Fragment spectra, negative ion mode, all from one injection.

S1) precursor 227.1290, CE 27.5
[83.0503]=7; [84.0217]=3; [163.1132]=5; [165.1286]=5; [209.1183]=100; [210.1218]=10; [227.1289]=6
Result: The ion is C12H19O4-. Confidence 1.00.
Peak formulas, by exact mass: 227.1289 precursor; 209.1183 C12H17O3- loss of H2O; 165.1286 C11H17O- loss of CH2O3; 163.1132 C11H15O- loss of CH2O2 + H2O; 83.0503 C5H7O-

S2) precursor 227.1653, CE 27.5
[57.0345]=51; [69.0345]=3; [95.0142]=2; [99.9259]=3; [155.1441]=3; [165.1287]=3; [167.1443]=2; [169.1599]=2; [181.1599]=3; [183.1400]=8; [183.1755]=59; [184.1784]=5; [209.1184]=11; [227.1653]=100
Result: The ion is C13H23O3-. Confidence 1.00.
Peak formulas, by exact mass: 227.1653 precursor; 183.1755 C12H23O- loss of CO2; 183.1400 C11H19O2- loss of C2H4O; 181.1599 C12H21O- loss of CH2O2; 169.1599 C11H21O- loss of C2H2O2; 165.1287 C11H17O- loss of C2H6O2; 155.1441 C10H19O- loss of C3H4O2; 69.0345 C4H5O-; 57.0345 C3H5O-

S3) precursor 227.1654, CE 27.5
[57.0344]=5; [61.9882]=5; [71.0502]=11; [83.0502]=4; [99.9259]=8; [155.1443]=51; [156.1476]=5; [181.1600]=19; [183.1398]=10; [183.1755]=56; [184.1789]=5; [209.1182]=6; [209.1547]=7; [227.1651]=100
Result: The ion is C13H23O3-. Confidence 1.00.
Peak formulas, by exact mass: 227.1651 precursor; 209.1547 C13H21O2- loss of H2O; 183.1755 C12H23O- loss of CO2; 183.1398 C11H19O2- loss of C2H4O; 181.1600 C12H21O- loss of CH2O2; 155.1443 C10H19O- loss of C3H4O2; 83.0502 C5H7O-; 71.0502 C4H7O-; 57.0344 C3H5O-

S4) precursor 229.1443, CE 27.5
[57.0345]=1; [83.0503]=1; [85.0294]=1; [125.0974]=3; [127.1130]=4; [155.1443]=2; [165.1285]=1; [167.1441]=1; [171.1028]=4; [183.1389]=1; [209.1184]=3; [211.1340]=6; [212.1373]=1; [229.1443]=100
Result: The ion is C12H21O4-. Confidence 1.00.
Peak formulas, by exact mass: 229.1443 precursor; 211.1340 C12H19O3- loss of H2O; 183.1389 C11H19O2- loss of CH2O2; 171.1028 C9H15O3- loss of C3H6O; 167.1441 C11H19O- loss of CH2O3; 165.1285 C11H17O- loss of CH2O2 + H2O; 155.1443 C10H19O- loss of C2H2O3; 127.1130 C8H15O-; 125.0974 C8H13O-; 85.0294 C4H5O2-; 83.0503 C5H7O-; 57.0345 C3H5O-

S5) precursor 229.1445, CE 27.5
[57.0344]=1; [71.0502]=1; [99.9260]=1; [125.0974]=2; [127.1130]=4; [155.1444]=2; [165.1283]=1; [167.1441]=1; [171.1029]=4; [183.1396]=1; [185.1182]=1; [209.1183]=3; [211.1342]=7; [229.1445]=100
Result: The ion is C12H21O4-. Confidence 1.00.
Peak formulas, by exact mass: 229.1445 precursor; 211.1342 C12H19O3- loss of H2O; 185.1182 C10H17O3- loss of C2H4O; 183.1396 C11H19O2- loss of CH2O2; 171.1029 C9H15O3- loss of C3H6O; 167.1441 C11H19O- loss of CH2O3; 165.1283 C11H17O- loss of CH2O2 + H2O; 155.1444 C10H19O- loss of C2H2O3; 127.1130 C8H15O-; 125.0974 C8H13O-; 71.0502 C4H7O-; 57.0344 C3H5O-

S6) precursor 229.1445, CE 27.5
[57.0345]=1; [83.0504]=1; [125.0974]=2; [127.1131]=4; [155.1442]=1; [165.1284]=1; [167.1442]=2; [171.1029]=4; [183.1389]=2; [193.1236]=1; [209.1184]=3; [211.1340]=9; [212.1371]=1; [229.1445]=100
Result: The ion is C12H21O4-. Confidence 1.00.
Peak formulas, by exact mass: 229.1445 precursor; 211.1340 C12H19O3- loss of H2O; 193.1236 C12H17O2- loss of 2 H2O; 183.1389 C11H19O2- loss of CH2O2; 171.1029 C9H15O3- loss of C3H6O; 167.1442 C11H19O- loss of CH2O3; 165.1284 C11H17O- loss of CH2O2 + H2O; 155.1442 C10H19O- loss of C2H2O3; 127.1131 C8H15O-; 125.0974 C8H13O-; 83.0504 C5H7O-; 57.0345 C3H5O-

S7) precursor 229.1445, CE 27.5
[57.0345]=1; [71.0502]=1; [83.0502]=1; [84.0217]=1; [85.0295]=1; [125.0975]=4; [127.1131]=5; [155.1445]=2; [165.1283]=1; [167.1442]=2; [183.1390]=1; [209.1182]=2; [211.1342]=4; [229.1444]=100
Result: The ion is C12H21O4-. Confidence 1.00.
Peak formulas, by exact mass: 229.1444 precursor; 211.1342 C12H19O3- loss of H2O; 183.1390 C11H19O2- loss of CH2O2; 167.1442 C11H19O- loss of CH2O3; 165.1283 C11H17O- loss of CH2O2 + H2O; 155.1445 C10H19O- loss of C2H2O3; 127.1131 C8H15O-; 125.0975 C8H13O-; 85.0295 C4H5O2-; 83.0502 C5H7O-; 71.0502 C4H7O-; 57.0345 C3H5O-

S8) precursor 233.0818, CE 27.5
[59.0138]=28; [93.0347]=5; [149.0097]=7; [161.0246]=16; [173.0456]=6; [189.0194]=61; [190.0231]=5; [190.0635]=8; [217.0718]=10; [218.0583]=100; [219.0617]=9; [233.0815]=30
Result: The ion is C13H13O4-. Confidence 1.00.
Peak formulas, by exact mass: 233.0815 precursor; 218.0583 C12H10O4-•; 161.0246 C9H5O3- loss of C4H8O; 93.0347 C6H5O-; 59.0138 C2H3O2-

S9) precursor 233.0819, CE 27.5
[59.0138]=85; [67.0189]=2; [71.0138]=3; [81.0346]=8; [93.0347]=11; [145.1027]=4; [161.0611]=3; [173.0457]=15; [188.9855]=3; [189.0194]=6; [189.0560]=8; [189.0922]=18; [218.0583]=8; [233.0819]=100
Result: The ion is C13H13O4-. Confidence 0.99.
Peak formulas, by exact mass: 233.0819 precursor; 189.0922 C12H13O2- loss of CO2; 189.0560 C11H9O3- loss of C2H4O; 145.1027 C11H13- loss of C2O4; 93.0347 C6H5O-; 81.0346 C5H5O-; 59.0138 C2H3O2-

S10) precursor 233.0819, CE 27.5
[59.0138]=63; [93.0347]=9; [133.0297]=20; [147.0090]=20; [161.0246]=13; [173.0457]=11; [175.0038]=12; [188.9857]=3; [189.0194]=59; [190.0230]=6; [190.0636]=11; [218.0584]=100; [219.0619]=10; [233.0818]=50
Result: The ion is C13H13O4-. Confidence 1.00.
Peak formulas, by exact mass: 233.0818 precursor; 218.0584 C12H10O4-•; 190.0636 C11H10O3-•; 161.0246 C9H5O3- loss of C4H8O; 133.0297 C8H5O2-; 93.0347 C6H5O-; 59.0138 C2H3O2-

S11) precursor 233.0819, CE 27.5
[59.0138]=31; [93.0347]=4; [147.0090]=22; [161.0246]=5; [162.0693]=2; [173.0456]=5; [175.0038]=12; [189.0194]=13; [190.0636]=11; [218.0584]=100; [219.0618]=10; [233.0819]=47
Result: The ion is C13H13O4-. Confidence 1.00.
Peak formulas, by exact mass: 233.0819 precursor; 218.0584 C12H10O4-•; 190.0636 C11H10O3-•; 161.0246 C9H5O3- loss of C4H8O; 93.0347 C6H5O-; 59.0138 C2H3O2-

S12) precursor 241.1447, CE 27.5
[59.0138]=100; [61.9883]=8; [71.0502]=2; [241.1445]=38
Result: The ion is C13H21O4-. Confidence 1.00.
Peak formulas, by exact mass: 241.1445 precursor; 59.0138 C2H3O2-

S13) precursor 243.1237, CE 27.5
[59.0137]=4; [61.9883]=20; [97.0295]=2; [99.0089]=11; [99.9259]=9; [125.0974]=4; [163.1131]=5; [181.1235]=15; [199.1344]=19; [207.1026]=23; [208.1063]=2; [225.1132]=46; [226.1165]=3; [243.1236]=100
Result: The ion is C12H19O5-. Confidence 1.00.
Peak formulas, by exact mass: 243.1236 precursor; 225.1132 C12H17O4- loss of H2O; 207.1026 C12H15O3- loss of 2 H2O; 199.1344 C11H19O3- loss of CO2; 181.1235 C11H17O2- loss of CH2O3; 163.1131 C11H15O- loss of CH4O4; 125.0974 C8H13O-; 99.0089 C4H3O3-; 97.0295 C5H5O2-; 59.0137 C2H3O2-

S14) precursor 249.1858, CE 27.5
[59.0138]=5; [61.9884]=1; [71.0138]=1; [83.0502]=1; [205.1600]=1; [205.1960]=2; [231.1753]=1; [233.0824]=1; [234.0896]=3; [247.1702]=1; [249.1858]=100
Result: The ion is C16H25O2-. Confidence 1.00.
Peak formulas, by exact mass: 249.1858 precursor; 231.1753 C16H23O- loss of H2O; 205.1960 C15H25- loss of CO2; 205.1600 C14H21O- loss of C2H4O; 83.0502 C5H7O-; 71.0138 C3H3O2-; 59.0138 C2H3O2-

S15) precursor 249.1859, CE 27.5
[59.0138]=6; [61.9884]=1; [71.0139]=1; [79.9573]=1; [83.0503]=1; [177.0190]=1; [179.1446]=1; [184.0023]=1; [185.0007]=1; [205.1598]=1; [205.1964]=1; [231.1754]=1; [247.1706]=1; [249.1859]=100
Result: The ion is C16H25O2-. Confidence 1.00.
Peak formulas, by exact mass: 249.1859 precursor; 231.1754 C16H23O- loss of H2O; 205.1964 C15H25- loss of CO2; 205.1598 C14H21O- loss of C2H4O; 179.1446 C12H19O- loss of C4H6O; 83.0503 C5H7O-; 71.0139 C3H3O2-; 59.0138 C2H3O2-

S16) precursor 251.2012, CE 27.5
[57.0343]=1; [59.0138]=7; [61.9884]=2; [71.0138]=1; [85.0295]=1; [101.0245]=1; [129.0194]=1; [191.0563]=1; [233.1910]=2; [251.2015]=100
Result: The ion is C16H27O2-. Confidence 1.00.
Peak formulas, by exact mass: 251.2015 precursor; 233.1910 C16H25O- loss of H2O; 85.0295 C4H5O2-; 71.0138 C3H3O2-; 59.0138 C2H3O2-; 57.0343 C3H5O-

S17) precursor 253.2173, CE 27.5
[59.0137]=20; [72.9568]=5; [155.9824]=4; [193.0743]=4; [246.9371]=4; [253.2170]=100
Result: The ion is C16H29O2-. Confidence 0.92.
Peak formulas, by exact mass: 253.2170 precursor; 59.0137 C2H3O2-

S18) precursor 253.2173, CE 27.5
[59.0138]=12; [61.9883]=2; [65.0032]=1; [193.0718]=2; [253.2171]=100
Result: The ion is C16H29O2-. Confidence 0.92.
Peak formulas, by exact mass: 253.2171 precursor; 65.0032 C4HO-; 59.0138 C2H3O2-

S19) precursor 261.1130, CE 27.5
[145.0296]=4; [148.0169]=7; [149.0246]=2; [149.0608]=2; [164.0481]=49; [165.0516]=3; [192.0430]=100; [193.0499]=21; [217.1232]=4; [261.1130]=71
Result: The ion is C15H17O4-. Likely class: Benzopyrans. Confidence 1.00.
Peak formulas, by exact mass: 261.1130 precursor; 217.1232 C14H17O2- loss of CO2; 192.0430 C10H8O4-•; 164.0481 C9H8O3-•; 145.0296 C9H5O2-

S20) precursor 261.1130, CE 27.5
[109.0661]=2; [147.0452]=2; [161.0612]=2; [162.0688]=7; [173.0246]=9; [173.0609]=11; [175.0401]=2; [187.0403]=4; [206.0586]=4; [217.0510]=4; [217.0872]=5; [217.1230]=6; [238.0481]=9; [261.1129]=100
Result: The ion is C15H17O4-. Confidence 1.00.
Peak formulas, by exact mass: 261.1129 precursor; 217.1230 C14H17O2- loss of CO2; 217.0872 C13H13O3- loss of C2H4O; 217.0510 C12H9O4- loss of C3H8; 206.0586 C11H10O4-•; 187.0403 C11H7O3- loss of C4H10O; 175.0401 C10H7O3- loss of C5H10O; 173.0609 C11H9O2- loss of C4H8O2; 162.0688 C10H10O2-•; 161.0612 C10H9O2-; 147.0452 C9H7O2-; 109.0661 C7H9O-

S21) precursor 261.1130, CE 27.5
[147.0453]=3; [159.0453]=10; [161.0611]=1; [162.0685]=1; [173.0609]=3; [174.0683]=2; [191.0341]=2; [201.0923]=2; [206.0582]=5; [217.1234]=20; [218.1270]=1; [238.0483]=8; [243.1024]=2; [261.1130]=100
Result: The ion is C15H17O4-. Confidence 1.00.
Peak formulas, by exact mass: 261.1130 precursor; 243.1024 C15H15O3- loss of H2O; 217.1234 C14H17O2- loss of CO2; 206.0582 C11H10O4-•; 201.0923 C13H13O2- loss of C2H4O2; 173.0609 C11H9O2- loss of C4H8O2; 161.0611 C10H9O2-; 159.0453 C10H7O2-; 147.0453 C9H7O2-

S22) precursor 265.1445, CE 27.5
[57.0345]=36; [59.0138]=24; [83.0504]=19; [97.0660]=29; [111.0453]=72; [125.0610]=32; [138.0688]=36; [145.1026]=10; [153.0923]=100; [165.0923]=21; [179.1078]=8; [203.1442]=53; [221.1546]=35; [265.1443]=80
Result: The ion is C15H21O4-. Confidence 1.00.
Peak formulas, by exact mass: 265.1443 precursor; 221.1546 C14H21O2- loss of CO2; 203.1442 C14H19O- loss of CH2O3; 179.1078 C11H15O2- loss of C4H6O2; 165.0923 C10H13O2-; 153.0923 C9H13O2-; 145.1026 C11H13-; 138.0688 C8H10O2-•; 125.0610 C7H9O2-; 111.0453 C6H7O2-; 97.0660 C6H9O-; 83.0504 C5H7O-; 59.0138 C2H3O2-; 57.0345 C3H5O-

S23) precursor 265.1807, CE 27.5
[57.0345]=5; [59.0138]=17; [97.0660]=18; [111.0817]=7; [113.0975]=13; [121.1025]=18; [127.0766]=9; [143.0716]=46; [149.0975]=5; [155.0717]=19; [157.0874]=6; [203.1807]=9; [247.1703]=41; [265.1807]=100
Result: The ion is C16H25O3-. Likely class: Fatty Acyls. Confidence 1.00.
Peak formulas, by exact mass: 265.1807 precursor; 247.1703 C16H23O2- loss of H2O; 203.1807 C15H23- loss of CH2O3; 157.0874 C8H13O3-; 155.0717 C8H11O3-; 149.0975 C10H13O-; 143.0716 C7H11O3-; 127.0766 C7H11O2-; 121.1025 C9H13-; 113.0975 C7H13O-; 111.0817 C7H11O-; 97.0660 C6H9O-; 59.0138 C2H3O2-; 57.0345 C3H5O-

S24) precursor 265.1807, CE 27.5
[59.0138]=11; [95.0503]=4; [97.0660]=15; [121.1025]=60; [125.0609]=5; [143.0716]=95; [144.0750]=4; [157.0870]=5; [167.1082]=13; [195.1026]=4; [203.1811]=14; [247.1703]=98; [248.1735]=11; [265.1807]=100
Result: The ion is C16H25O3-. Confidence 1.00.
Peak formulas, by exact mass: 265.1807 precursor; 247.1703 C16H23O2- loss of H2O; 203.1811 C15H23- loss of CH2O3; 167.1082 C10H15O2- loss of C6H10O; 157.0870 C8H13O3-; 143.0716 C7H11O3-; 125.0609 C7H9O2-; 121.1025 C9H13-; 97.0660 C6H9O-; 59.0138 C2H3O2-

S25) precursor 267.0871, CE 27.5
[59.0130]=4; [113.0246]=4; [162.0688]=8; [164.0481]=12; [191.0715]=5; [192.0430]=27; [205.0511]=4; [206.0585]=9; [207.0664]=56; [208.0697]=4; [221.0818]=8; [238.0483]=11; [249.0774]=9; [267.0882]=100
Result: The ion is C13H15O6-. Confidence 1.00.
Peak formulas, by exact mass: 267.0882 precursor; 249.0774 C13H13O5- loss of H2O; 238.0483 C11H10O6-•; 221.0818 C12H13O4- loss of CH2O2; 207.0664 C11H11O4- loss of C2H4O2; 206.0585 C11H10O4-•; 205.0511 C11H9O4- loss of C2H6O2; 192.0430 C10H8O4-•; 191.0715 C11H11O3- loss of C2H4O3; 164.0481 C9H8O3-•; 162.0688 C10H10O2-•; 113.0246 C5H5O3-; 59.0130 C2H3O2-

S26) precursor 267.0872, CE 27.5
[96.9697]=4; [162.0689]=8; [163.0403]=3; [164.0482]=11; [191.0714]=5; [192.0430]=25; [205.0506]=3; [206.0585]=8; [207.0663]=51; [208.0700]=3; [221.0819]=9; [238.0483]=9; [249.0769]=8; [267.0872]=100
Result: The ion is C13H15O6-. Confidence 1.00.
Peak formulas, by exact mass: 267.0872 precursor; 249.0769 C13H13O5- loss of H2O; 238.0483 C11H10O6-•; 221.0819 C12H13O4- loss of CH2O2; 207.0663 C11H11O4- loss of C2H4O2; 206.0585 C11H10O4-•; 205.0506 C11H9O4- loss of C2H6O2; 192.0430 C10H8O4-•; 191.0714 C11H11O3- loss of C2H4O3; 164.0482 C9H8O3-•; 163.0403 C9H7O3-; 162.0689 C10H10O2-•

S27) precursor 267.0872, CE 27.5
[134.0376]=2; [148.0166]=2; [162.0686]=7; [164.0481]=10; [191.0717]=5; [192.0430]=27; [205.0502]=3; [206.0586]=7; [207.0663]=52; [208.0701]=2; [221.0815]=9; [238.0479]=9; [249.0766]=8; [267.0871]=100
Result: The ion is C13H15O6-. Confidence 1.00.
Peak formulas, by exact mass: 267.0871 precursor; 249.0766 C13H13O5- loss of H2O; 238.0479 C11H10O6-•; 221.0815 C12H13O4- loss of CH2O2; 207.0663 C11H11O4- loss of C2H4O2; 206.0586 C11H10O4-•; 205.0502 C11H9O4- loss of C2H6O2; 192.0430 C10H8O4-•; 191.0717 C11H11O3- loss of C2H4O3; 164.0481 C9H8O3-•; 162.0686 C10H10O2-•

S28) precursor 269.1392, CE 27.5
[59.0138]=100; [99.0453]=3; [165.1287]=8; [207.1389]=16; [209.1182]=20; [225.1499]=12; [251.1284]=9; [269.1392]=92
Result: The ion is C14H21O5-. Confidence 1.00.
Peak formulas, by exact mass: 269.1392 precursor; 251.1284 C14H19O4- loss of H2O; 225.1499 C13H21O3- loss of CO2; 209.1182 C12H17O3- loss of C2H4O2; 207.1389 C13H19O2- loss of CH2O3; 165.1287 C11H17O-; 59.0138 C2H3O2-

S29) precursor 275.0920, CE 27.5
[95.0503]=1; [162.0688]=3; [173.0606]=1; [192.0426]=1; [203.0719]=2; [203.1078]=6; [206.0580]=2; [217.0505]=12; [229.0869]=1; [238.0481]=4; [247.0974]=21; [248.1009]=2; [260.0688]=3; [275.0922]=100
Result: The ion is C15H15O5-. Confidence 1.00.
Peak formulas, by exact mass: 275.0922 precursor; 260.0688 C14H12O5-•; 247.0974 C14H15O4- loss of CO; 229.0869 C14H13O3- loss of CH2O2; 217.0505 C12H9O4- loss of C3H6O; 203.1078 C13H15O2- loss of C2O3; 203.0719 C12H11O3- loss of C3H4O2; 173.0606 C11H9O2-; 162.0688 C10H10O2-•; 95.0503 C6H7O-

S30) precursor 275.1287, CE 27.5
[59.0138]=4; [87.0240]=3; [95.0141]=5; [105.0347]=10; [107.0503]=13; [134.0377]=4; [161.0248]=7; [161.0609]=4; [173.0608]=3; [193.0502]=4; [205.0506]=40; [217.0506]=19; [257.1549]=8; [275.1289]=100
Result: The ion is C16H19O4-. Confidence 1.00.
Peak formulas, by exact mass: 275.1289 precursor; 217.0506 C12H9O4- loss of C4H10; 205.0506 C11H9O4- loss of C5H10; 193.0502 C10H9O4- loss of C6H10; 173.0608 C11H9O2-; 161.0609 C10H9O2-; 161.0248 C9H5O3-; 107.0503 C7H7O-; 105.0347 C7H5O-; 95.0141 C5H3O2-; 59.0138 C2H3O2-

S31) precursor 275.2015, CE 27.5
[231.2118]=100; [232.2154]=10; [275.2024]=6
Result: The ion is C18H27O2-. Confidence 1.00.
Peak formulas, by exact mass: 275.2024 precursor; 231.2118 C17H27- loss of CO2

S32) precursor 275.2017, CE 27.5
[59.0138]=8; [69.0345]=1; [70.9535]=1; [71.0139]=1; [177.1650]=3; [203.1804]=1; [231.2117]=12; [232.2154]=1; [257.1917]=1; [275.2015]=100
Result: The ion is C18H27O2-. Likely class: Fatty Acyls. Confidence 1.00.
Peak formulas, by exact mass: 275.2015 precursor; 257.1917 C18H25O- loss of H2O; 231.2117 C17H27- loss of CO2; 203.1804 C15H23- loss of C3H4O2; 177.1650 C13H21- loss of C5H6O2; 71.0139 C3H3O2-; 69.0345 C4H5O-; 59.0138 C2H3O2-

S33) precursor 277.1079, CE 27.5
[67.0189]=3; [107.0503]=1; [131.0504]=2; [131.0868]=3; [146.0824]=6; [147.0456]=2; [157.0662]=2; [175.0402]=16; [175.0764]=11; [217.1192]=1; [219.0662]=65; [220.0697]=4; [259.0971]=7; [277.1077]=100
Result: The ion is C15H17O5-. Confidence 1.00.
Peak formulas, by exact mass: 277.1077 precursor; 259.0971 C15H15O4- loss of H2O; 219.0662 C12H11O4- loss of C3H6O; 175.0764 C11H11O2-; 175.0402 C10H7O3-; 131.0868 C10H11-; 67.0189 C4H3O-

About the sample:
Organism listed for the study: Coriandrum sativum
Mass spectrometer: Q Exactive
Dataset: Reference metabolome of Coriandrum sativum, several tissues, redundant spectra removed
